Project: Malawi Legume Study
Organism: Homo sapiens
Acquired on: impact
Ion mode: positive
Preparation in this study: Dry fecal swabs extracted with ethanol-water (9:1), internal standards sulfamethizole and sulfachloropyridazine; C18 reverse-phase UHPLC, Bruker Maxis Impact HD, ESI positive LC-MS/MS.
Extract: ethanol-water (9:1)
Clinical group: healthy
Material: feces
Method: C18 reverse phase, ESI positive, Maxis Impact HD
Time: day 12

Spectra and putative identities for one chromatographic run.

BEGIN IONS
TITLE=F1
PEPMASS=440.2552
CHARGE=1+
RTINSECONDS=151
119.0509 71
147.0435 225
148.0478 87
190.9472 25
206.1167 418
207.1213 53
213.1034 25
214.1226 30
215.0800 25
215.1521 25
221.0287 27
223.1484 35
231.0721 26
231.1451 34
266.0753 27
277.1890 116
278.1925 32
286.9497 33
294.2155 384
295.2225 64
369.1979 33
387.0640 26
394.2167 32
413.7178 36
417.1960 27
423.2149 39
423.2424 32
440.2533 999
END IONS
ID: C25H34N3O4+; most likely C25H33N3O4 as [M+H]+. No structure assigned. Class: Cinnamic acids and derivatives.
Fragment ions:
- 440.2533 C25H34N3O4+ (precursor)
- 369.1979 C25H25N2O+ (loss of H9NO3)
- 294.2155 C16H28N3O2+
- 277.1890 C16H25N2O2+
- 223.1484 C17H19+
- 215.0800 C12H11N2O2+
- 214.1226 C14H16NO+
- 213.1034 C13H13N2O+
- 206.1167 C12H16NO2+
- 147.0435 C9H7O2+
Possible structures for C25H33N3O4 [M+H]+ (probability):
- NCCCCN(CCCNC(=O)CCc1ccc(O)cc1)C(=O)C=Cc1ccc(O)cc1 (in silico), p=13%
- O=C(C=Cc1ccc(O)cc1)NCCCCNCCCNC(=O)CCc1ccc(O)cc1 (in silico), p=9%
- not listed, p=78%

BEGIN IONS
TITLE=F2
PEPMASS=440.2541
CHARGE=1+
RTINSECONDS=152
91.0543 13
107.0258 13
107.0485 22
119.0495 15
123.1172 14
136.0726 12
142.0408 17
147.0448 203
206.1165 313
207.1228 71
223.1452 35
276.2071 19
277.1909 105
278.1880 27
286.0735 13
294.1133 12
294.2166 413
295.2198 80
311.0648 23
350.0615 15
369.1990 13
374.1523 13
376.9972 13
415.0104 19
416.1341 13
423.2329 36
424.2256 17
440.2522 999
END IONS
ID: Composition C25H34N3O4+; not identified further. Class: Cinnamic acids and derivatives.
Fragment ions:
- 440.2522 C25H34N3O4+ (precursor)
- 424.2256 C24H30N3O4+ (loss of CH4)
- 294.2166 C16H28N3O2+
- 277.1909 C16H25N2O2+
- 276.2071 C16H26N3O+
- 223.1452 C12H19N2O2+
- 206.1165 C12H16NO2+
- 147.0448 C9H7O2+
- 107.0485 C7H7O+

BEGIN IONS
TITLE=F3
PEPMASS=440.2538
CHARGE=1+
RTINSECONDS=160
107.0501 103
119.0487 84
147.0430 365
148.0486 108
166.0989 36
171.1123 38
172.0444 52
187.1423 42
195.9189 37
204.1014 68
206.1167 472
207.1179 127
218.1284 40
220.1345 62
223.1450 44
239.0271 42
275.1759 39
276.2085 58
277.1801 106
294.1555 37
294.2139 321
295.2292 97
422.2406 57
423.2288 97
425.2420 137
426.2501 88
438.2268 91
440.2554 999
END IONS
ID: C25H34N3O4+; most likely C25H33N3O4 as [M+H]+. No structure assigned.
Fragment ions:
- 440.2554 C25H34N3O4+ (precursor)
- 423.2288 C25H31N2O4+ (loss of NH3)
- 277.1801 C17H25O3+
- 275.1759 C16H23N2O2+
- 223.1450 C12H19N2O2+
- 220.1345 C13H18NO2+
- 218.1284 C12H16N3O+
- 206.1167 C12H16NO2+
- 204.1014 C12H14NO2+
- 171.1123 C8H15N2O2+
- 119.0487 C8H7O+
- 107.0501 C7H7O+
Possible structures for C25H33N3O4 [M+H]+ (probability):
- O=C(C=Cc1ccc(O)cc1)NCCCCNCCCNC(=O)CCc1ccc(O)cc1 (in silico), p=20%
- not listed, p=80%

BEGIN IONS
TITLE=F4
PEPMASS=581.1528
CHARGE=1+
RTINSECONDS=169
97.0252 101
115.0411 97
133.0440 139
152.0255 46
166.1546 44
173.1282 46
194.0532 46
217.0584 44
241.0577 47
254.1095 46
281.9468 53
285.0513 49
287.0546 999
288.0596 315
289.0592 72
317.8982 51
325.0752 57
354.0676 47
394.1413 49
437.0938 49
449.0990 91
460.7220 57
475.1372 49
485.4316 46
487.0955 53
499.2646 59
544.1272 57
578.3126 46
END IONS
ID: Composition C26H29O15+; not identified further.
Fragment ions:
- 437.0938 C16H21O14+
- 325.0752 C11H17O11+
- 287.0546 C15H11O6+

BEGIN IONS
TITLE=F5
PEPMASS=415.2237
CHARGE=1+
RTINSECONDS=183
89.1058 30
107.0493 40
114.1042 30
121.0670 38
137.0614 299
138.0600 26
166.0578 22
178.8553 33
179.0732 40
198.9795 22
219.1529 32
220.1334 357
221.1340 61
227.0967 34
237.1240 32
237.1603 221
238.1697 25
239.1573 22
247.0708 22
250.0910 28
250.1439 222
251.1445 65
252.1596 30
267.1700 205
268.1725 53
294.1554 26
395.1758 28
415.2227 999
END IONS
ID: C23H31N2O5+; most likely C23H30N2O5 as [M+H]+. No structure assigned.
Fragment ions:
- 415.2227 C23H31N2O5+ (precursor)
- 267.1700 C14H23N2O3+
- 252.1596 C14H22NO3+
- 250.1439 C14H20NO3+
- 247.0708 C12H11N2O4+
- 237.1603 C13H21N2O2+
- 237.1240 C12H17N2O3+
- 220.1334 C13H18NO2+
- 107.0493 C7H7O+
Possible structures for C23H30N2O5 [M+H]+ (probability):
- COc1cc(CCC(=O)NCCCCNC(=O)CCc2ccc(O)cc2)ccc1O (in silico), p=20%
- not listed, p=80%

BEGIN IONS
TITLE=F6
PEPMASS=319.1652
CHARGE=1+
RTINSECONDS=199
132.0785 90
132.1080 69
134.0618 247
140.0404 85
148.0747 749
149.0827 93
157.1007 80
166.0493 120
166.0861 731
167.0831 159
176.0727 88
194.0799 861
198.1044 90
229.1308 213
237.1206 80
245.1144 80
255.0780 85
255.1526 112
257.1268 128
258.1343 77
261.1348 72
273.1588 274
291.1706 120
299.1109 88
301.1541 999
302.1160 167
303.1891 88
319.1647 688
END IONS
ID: C17H23N2O4+; most likely C17H22N2O4 as [M+H]+. No structure assigned.
Fragment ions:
- 319.1647 C17H23N2O4+ (precursor)
- 301.1541 C17H21N2O3+ (loss of H2O)
- 291.1706 C16H23N2O3+ (loss of CO)
- 273.1588 C16H21N2O2+ (loss of CH2O2)
- 257.1268 C15H17N2O2+ (loss of C2H6O2)
- 194.0799 C10H12NO3+
- 166.0861 C9H12NO2+
- 166.0493 C8H8NO3+
- 157.1007 C12H13+
- 148.0747 C9H10NO+
Possible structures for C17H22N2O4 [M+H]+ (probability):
- CCc1c(Cc2[nH]c(C(=O)O)c(C)c2CC)[nH]c(C(=O)O)c1C, p=28%
- CCc1c(Cc2[nH]c(C(=O)O)c(CC)c2C)[nH]c(C(=O)O)c1C, p=3%
- not listed, p=69%

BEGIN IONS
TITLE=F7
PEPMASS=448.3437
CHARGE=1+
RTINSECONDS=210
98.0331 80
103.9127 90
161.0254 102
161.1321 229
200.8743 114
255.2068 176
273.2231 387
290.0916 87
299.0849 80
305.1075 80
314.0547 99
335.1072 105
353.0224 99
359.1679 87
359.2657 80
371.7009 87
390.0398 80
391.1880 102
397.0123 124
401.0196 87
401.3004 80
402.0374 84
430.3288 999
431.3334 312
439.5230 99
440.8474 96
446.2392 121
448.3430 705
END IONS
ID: Composition C27H46NO4+; not identified further.
Fragment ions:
- 448.3430 C27H46NO4+ (precursor)
- 430.3288 C27H44NO3+ (loss of H2O)
- 273.2231 C19H29O+
- 161.1321 C12H17+

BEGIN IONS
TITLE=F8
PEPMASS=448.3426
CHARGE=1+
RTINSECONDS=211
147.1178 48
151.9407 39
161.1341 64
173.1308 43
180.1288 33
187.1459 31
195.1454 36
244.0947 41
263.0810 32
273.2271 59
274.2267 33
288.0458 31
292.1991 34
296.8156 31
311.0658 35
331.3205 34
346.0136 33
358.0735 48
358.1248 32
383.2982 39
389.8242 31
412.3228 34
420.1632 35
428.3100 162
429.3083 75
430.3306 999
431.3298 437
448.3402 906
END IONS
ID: Composition C27H46NO4+; not identified further. Class: Steroids and steroid derivatives.
Fragment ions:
- 448.3402 C27H46NO4+ (precursor)
- 430.3306 C27H44NO3+ (loss of H2O)
- 147.1178 C11H15+

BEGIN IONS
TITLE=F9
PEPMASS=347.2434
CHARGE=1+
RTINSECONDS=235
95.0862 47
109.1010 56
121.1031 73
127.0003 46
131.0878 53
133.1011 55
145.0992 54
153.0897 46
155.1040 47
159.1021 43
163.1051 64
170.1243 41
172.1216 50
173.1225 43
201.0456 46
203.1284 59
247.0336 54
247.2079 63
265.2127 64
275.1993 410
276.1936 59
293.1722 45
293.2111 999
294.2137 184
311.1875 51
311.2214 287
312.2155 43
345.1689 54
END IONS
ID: C18H35O6+; most likely C18H34O6 as [M+H]+. No structure assigned.
Fragment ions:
- 311.2214 C18H31O4+ (loss of 2 H2O)
- 293.2111 C18H29O3+ (loss of 3 H2O)
- 275.1993 C18H27O2+ (loss of H8O4)
- 203.1284 C10H19O4+
- 159.1021 C8H15O3+
- 133.1011 C10H13+
- 109.1010 C8H13+
- 95.0862 C7H11+
Possible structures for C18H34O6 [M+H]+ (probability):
- Phloionic acid, O=C(O)CCCCCCCC(O)C(O)CCCCCCCC(=O)O, p=43%
- CCCCCC(O)C(O)C1OC1C(O)CCCCCCCC(=O)O, p=3%
- not listed, p=54%

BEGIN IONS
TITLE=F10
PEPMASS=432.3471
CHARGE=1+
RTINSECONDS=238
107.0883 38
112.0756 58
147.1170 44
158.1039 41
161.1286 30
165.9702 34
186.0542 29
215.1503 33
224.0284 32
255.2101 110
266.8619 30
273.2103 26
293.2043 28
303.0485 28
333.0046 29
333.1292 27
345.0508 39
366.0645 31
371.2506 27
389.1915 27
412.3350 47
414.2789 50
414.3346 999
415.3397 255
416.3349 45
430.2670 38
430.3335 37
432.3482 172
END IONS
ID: Composition C27H46NO3+; not identified further.
Fragment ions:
- 432.3482 C27H46NO3+ (precursor)
- 414.3346 C27H44NO2+ (loss of H2O)
- 255.2101 C19H27+
- 147.1170 C11H15+
- 112.0756 C6H10NO+

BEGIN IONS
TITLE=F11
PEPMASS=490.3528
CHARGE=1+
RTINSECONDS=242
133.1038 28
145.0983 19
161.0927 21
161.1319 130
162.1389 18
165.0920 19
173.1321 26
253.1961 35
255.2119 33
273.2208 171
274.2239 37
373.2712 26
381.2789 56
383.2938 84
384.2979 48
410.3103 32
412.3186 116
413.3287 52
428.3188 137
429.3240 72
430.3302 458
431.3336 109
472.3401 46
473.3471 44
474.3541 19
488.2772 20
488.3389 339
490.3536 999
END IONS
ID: Best ion formula, uncertain: C29H48NO5+. Class: Steroids and steroid derivatives.
Fragment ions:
- 490.3536 C29H48NO5+ (precursor)
- 472.3401 C29H46NO4+ (loss of H2O)
- 430.3302 C27H44NO3+ (loss of C2H4O2)
- 428.3188 C27H42NO3+ (loss of C2H6O2)
- 383.2938 C26H39O2+
- 381.2789 C26H37O2+
- 373.2712 C24H37O3+
- 273.2208 C19H29O+
- 255.2119 C19H27+
- 253.1961 C19H25+
- 173.1321 C13H17+
- 165.0920 C10H13O2+
- 161.1319 C12H17+

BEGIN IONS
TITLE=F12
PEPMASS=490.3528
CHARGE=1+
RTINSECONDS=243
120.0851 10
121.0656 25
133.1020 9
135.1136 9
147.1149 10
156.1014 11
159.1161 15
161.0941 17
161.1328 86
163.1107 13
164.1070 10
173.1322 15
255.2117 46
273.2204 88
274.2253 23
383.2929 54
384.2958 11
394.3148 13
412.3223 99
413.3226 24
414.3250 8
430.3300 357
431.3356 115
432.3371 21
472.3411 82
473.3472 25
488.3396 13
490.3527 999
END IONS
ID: C29H48NO5+; most likely C29H47NO5 as [M+H]+. No structure assigned.
Fragment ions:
- 490.3527 C29H48NO5+ (precursor)
- 472.3411 C29H46NO4+ (loss of H2O)
- 430.3300 C27H44NO3+ (loss of C2H4O2)
- 412.3223 C27H42NO2+ (loss of C2H6O3)
- 383.2929 C26H39O2+
- 273.2204 C19H29O+
- 255.2117 C19H27+
- 173.1322 C13H17+
- 161.1328 C12H17+
- 159.1161 C12H15+
- 121.0656 C8H9O+
Possible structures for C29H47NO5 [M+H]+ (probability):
- CC(=O)OC1CC(CO)CNC12OC1CC3C4CCC5CC(O)CCC5(C)C4CCC3(C)C1C2C (in silico), p=15%
- CC(=O)OC1CCC2(C)C(CCC3C2CCC2(C)C3CC3OC4(NCC(CO)CC4O)C(C)C32)C1 (in silico), p=3%
- not listed, p=82%

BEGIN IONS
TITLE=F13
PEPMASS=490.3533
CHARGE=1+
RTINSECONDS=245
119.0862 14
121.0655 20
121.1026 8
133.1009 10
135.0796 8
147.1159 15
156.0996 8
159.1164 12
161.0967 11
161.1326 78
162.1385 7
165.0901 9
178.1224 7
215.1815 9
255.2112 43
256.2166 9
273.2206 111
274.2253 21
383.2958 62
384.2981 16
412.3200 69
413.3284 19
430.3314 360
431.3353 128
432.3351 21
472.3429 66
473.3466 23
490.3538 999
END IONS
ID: C29H48NO5+; most likely C29H47NO5 as [M+H]+. No structure assigned.
Fragment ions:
- 490.3538 C29H48NO5+ (precursor)
- 472.3429 C29H46NO4+ (loss of H2O)
- 430.3314 C27H44NO3+ (loss of C2H4O2)
- 413.3284 C24H45O5+ (loss of C5H3N)
- 412.3200 C27H42NO2+ (loss of C2H6O3)
- 383.2958 C26H39O2+
- 273.2206 C19H29O+
- 255.2112 C19H27+
- 161.1326 C12H17+
- 147.1159 C11H15+
- 121.0655 C8H9O+
Possible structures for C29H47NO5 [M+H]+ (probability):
- CC(=O)OC1CC(CO)CNC12OC1CC3C4CCC5CC(O)CCC5(C)C4CCC3(C)C1C2C (in silico), p=15%
- CC(=O)OC1CCC2(C)C(CCC3C2CCC2(C)C3CC3OC4(NCC(CO)CC4O)C(C)C32)C1 (in silico), p=3%
- not listed, p=82%

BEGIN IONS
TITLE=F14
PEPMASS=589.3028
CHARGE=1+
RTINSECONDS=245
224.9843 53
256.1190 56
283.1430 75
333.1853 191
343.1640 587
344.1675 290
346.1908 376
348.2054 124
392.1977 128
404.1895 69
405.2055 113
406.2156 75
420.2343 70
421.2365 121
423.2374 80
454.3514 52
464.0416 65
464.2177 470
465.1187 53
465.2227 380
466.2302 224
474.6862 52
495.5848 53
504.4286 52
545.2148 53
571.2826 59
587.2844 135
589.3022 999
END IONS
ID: C33H41N4O6+; most likely C33H40N4O6 as [M+H]+. No structure assigned.
Fragment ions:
- 589.3022 C33H41N4O6+ (precursor)
- 466.2302 C26H32N3O5+
- 464.2177 C26H30N3O5+
- 423.2374 C24H31N4O3+
- 420.2343 C30H30NO+
- 392.1977 C23H26N3O3+
- 348.2054 C22H26N3O+
- 346.1908 C22H24N3O+
- 333.1853 C23H25O2+
- 283.1430 C17H19N2O2+
- 256.1190 C12H18NO5+
Possible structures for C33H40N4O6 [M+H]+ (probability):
- CC=C1C(=Cc2[nH]c(C=C3N=C(CC4NC(=O)C(CC)=C4C)C(C)=C3CCC(=O)O)c(CCC(=O)O)c2C)NC(=O)C1C (in silico), p=12%
- not listed, p=88%

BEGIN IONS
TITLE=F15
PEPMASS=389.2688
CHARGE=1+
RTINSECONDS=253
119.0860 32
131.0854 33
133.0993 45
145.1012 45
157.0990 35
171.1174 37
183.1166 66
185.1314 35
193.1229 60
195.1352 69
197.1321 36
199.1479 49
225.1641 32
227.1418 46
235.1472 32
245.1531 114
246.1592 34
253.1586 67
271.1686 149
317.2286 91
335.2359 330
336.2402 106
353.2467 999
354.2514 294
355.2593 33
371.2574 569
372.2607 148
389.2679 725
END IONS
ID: Composition C24H37O4+; not identified further.
Fragment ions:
- 389.2679 C24H37O4+ (precursor)
- 371.2574 C24H35O3+ (loss of H2O)
- 353.2467 C24H33O2+ (loss of 2 H2O)
- 335.2359 C24H31O+ (loss of 3 H2O)
- 317.2286 C24H29+ (loss of H8O4)
- 271.1686 C18H23O2+
- 245.1531 C16H21O2+
- 227.1418 C16H19O+
- 199.1479 C15H19+
- 193.1229 C12H17O2+
- 183.1166 C14H15+
- 145.1012 C11H13+

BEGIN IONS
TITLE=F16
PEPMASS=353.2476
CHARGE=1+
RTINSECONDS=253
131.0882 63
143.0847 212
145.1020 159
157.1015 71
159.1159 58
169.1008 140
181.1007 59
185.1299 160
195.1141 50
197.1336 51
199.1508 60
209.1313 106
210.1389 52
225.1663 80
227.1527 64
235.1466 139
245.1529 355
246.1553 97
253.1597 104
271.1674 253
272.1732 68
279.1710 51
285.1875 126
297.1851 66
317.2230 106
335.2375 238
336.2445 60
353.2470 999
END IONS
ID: Composition C24H33O2+; not identified further. Possibly formed in the source.
Fragment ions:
- 353.2470 C24H33O2+ (precursor)
- 335.2375 C24H31O+ (loss of H2O)
- 297.1851 C20H25O2+ (loss of C4H8)
- 271.1674 C18H23O2+ (loss of C6H10)
- 253.1597 C18H21O+
- 245.1529 C16H21O2+
- 235.1466 C18H19+
- 209.1313 C16H17+
- 197.1336 C15H17+
- 181.1007 C14H13+
- 169.1008 C13H13+
- 159.1159 C12H15+
- 157.1015 C12H13+
- 145.1020 C11H13+
- 143.0847 C11H11+

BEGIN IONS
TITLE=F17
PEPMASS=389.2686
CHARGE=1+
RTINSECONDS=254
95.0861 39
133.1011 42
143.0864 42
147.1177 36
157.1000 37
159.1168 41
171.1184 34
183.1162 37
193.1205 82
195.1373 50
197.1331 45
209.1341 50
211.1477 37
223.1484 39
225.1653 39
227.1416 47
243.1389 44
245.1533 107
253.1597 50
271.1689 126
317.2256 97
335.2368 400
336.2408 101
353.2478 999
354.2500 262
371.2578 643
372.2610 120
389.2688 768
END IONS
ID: Composition C24H37O4+; not identified further.
Fragment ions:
- 389.2688 C24H37O4+ (precursor)
- 371.2578 C24H35O3+ (loss of H2O)
- 353.2478 C24H33O2+ (loss of 2 H2O)
- 335.2368 C24H31O+ (loss of 3 H2O)
- 317.2256 C24H29+ (loss of H8O4)
- 271.1689 C18H23O2+
- 245.1533 C16H21O2+
- 243.1389 C16H19O2+
- 227.1416 C16H19O+
- 209.1341 C16H17+
- 197.1331 C15H17+
- 195.1373 C12H19O2+
- 159.1168 C12H15+
- 143.0864 C11H11+
- 133.1011 C10H13+

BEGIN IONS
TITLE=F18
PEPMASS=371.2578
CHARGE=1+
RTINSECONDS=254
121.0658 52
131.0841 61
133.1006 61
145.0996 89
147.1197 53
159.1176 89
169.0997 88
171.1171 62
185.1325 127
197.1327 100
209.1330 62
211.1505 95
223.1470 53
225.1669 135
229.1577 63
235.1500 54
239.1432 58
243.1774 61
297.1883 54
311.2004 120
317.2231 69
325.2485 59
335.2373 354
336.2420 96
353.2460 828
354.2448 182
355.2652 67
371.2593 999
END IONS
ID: Composition C24H35O3+; not identified further.
Fragment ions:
- 371.2593 C24H35O3+ (precursor)
- 353.2460 C24H33O2+ (loss of H2O)
- 335.2373 C24H31O+ (loss of 2 H2O)
- 311.2004 C21H27O2+ (loss of C3H8O)
- 239.1432 C17H19O+
- 229.1577 C16H21O+
- 223.1470 C17H19+
- 209.1330 C16H17+
- 197.1327 C15H17+
- 185.1325 C14H17+
- 171.1171 C13H15+
- 159.1176 C12H15+
- 133.1006 C10H13+
- 121.0658 C8H9O+
Possible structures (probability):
- 7-Ketodeoxycholic acid, CC(CCC(=O)O)C1CCC2C3C(=O)CC4CC(O)CCC4(C)C3CC(O)C12C as [M+H-2H2O]+, p=25%
- 3-Oxo-5beta-chola-7,11-dien-24-oic Acid, CC(CCC(=O)O)C1CCC2C3=CCC4CC(=O)CCC4(C)C3C=CC21C as [M+H]+, p=5%
- CC(CCC(=O)O)C1CCC2C3C(=O)CC4CC(O)CCC4(C)C3C(O)CC12C as [M+H-2H2O]+, p=4%
- CC(CCC(=O)O)C1CCC2C3CCC4CC(O)CC(=O)C4(C)C3CC(O)C12C as [M+H-2H2O]+, p=4%
- not listed, p=62%

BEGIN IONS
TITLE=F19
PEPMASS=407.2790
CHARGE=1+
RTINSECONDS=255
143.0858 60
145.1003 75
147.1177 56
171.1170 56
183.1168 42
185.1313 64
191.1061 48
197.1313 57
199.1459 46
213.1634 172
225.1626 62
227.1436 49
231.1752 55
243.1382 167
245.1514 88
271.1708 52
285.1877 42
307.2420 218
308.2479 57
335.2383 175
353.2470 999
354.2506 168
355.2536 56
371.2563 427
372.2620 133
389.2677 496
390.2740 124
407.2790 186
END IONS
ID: Tentative: 3-alpha-7-beta-12-keto (C24H38O5, [M+H]+), CC(CCC(=O)O)C1CCC2C3C(O)CC4CC(O)CCC4(C)C3CC(=O)C12C, or a close isomer.
Fragment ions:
- 407.2790 C24H39O5+ (precursor)
- 389.2677 C24H37O4+ (loss of H2O)
- 353.2470 C24H33O2+ (loss of 3 H2O)
- 335.2383 C24H31O+ (loss of H8O4)
- 307.2420 C23H31+
- 231.1752 C16H23O+
- 213.1634 C16H21+
- 197.1313 C15H17+
- 191.1061 C12H15O2+
- 185.1313 C14H17+
- 183.1168 C14H15+
- 171.1170 C13H15+
- 147.1177 C11H15+
- 145.1003 C11H13+
- 143.0858 C11H11+

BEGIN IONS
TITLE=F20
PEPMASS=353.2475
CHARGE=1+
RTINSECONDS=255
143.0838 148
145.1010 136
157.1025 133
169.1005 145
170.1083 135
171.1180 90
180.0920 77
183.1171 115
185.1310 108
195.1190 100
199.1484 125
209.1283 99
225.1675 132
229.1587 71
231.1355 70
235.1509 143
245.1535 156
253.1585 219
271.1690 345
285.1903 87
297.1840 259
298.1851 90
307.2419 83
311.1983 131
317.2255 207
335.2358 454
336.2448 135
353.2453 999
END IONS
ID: Composition C24H33O2+; not identified further. Possibly formed in the source.
Fragment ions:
- 353.2453 C24H33O2+ (precursor)
- 335.2358 C24H31O+ (loss of H2O)
- 317.2255 C24H29+ (loss of 2 H2O)
- 311.1983 C21H27O2+ (loss of C3H6)
- 307.2419 C23H31+ (loss of CH2O2)
- 297.1840 C20H25O2+ (loss of C4H8)
- 271.1690 C18H23O2+ (loss of C6H10)
- 253.1585 C18H21O+
- 245.1535 C16H21O2+
- 229.1587 C16H21O+
- 199.1484 C15H19+
- 183.1171 C14H15+
- 171.1180 C13H15+
- 169.1005 C13H13+
- 157.1025 C12H13+
- 145.1010 C11H13+

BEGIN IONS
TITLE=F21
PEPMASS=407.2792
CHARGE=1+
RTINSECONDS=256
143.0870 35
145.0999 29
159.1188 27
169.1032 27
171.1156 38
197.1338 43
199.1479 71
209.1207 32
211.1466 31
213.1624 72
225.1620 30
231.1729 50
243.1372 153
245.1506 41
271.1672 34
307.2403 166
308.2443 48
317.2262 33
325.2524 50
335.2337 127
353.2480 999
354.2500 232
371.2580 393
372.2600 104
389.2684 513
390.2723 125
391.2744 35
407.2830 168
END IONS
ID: Formula C24H38O5, ion [M+H]+. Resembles 3-alpha-7-beta-12-keto (CC(CCC(=O)O)C1CCC2C3C(O)CC4CC(O)CCC4(C)C3CC(=O)C12C) but not peak for peak; possibly an isomer. The spectrum does not separate it from 7-Ketodeoxycholic acid (CC(CCC(=O)O)C1CCC2C3C(=O)CC4CC(O)CCC4(C)C3CC(O)C12C).
Fragment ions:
- 407.2830 C24H39O5+ (precursor)
- 389.2684 C24H37O4+ (loss of H2O)
- 371.2580 C24H35O3+ (loss of 2 H2O)
- 353.2480 C24H33O2+ (loss of 3 H2O)
- 325.2524 C23H33O+ (loss of CH6O4)
- 317.2262 C24H29+ (loss of H10O5)
- 307.2403 C23H31+
- 231.1729 C16H23O+
- 213.1624 C16H21+
- 211.1466 C16H19+
- 199.1479 C15H19+
- 197.1338 C15H17+
- 171.1156 C13H15+

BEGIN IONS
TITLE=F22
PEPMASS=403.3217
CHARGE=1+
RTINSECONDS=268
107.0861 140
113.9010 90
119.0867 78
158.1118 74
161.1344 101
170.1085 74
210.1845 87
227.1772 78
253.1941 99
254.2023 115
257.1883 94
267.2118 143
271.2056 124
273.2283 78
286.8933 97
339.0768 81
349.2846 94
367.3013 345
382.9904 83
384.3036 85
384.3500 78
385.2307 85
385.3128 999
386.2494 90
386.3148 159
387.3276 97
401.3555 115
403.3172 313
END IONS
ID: Composition C26H43O3+; not identified further.
Fragment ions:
- 403.3172 C26H43O3+ (precursor)
- 385.3128 C26H41O2+ (loss of H2O)
- 367.3013 C26H39O+ (loss of 2 H2O)
- 271.2056 C19H27O+
- 257.1883 C18H25O+
- 119.0867 C9H11+
- 107.0861 C8H11+
